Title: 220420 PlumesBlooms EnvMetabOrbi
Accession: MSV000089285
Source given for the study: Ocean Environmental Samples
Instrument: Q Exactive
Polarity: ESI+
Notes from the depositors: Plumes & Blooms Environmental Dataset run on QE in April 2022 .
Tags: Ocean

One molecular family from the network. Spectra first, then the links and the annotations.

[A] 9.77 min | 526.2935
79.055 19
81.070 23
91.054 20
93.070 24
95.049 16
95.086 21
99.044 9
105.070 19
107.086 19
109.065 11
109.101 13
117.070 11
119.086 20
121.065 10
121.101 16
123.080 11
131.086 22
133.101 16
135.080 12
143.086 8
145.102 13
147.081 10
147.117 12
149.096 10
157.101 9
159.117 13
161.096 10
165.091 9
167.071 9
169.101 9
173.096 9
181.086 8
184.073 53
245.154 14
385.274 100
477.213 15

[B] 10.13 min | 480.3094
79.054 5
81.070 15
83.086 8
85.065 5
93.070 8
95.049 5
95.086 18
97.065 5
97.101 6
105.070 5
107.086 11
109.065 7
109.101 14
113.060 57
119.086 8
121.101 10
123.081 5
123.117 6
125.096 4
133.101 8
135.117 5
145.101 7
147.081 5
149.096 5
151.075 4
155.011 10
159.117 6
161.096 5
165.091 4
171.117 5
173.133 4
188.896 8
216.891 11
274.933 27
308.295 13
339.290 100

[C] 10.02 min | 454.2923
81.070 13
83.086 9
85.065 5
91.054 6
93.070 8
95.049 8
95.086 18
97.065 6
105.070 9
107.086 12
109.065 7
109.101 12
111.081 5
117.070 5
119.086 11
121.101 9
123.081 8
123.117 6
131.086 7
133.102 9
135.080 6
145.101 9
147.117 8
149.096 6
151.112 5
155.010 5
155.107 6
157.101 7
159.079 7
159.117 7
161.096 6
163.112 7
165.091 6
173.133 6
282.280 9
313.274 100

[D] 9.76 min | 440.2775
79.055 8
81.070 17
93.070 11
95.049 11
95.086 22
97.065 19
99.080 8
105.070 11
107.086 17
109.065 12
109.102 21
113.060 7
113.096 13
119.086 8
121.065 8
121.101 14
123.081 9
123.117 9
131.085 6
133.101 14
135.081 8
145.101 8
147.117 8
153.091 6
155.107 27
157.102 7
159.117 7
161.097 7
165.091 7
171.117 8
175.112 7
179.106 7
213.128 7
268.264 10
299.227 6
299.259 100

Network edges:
C - D: 14.015 (+CH2)
B - D: 40.032 (+C3H4)
A - D: 86.016 (+C7H2)

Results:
D: Level 3: LPE 15:0 | C20H42NO7P | [M+H]+. Branching and the place of the chain on the backbone are not determined.
C: Main product ions: 313.274 C19H37O3+, 95.086 C7H11+. Lipid: LPE 16:0 (C21H44NO7P, [M+H]+). Branching and the place of the chain on the backbone are not determined.
B: LPE 18:1, C23H46NO7P, [M+H]+; lysophosphatidylethanolamine by its class-specific fragments.
A: Peaks explained: 385.274 C25H37O3+, 184.073 C5H15NO4P+, 131.086 C10H11+, 95.086 C7H11+, 93.070 C7H9+, 81.070 C6H9+. The ion is C27H45NO7P+. Likely class: Glycerophospholipids. Confidence 0.99.
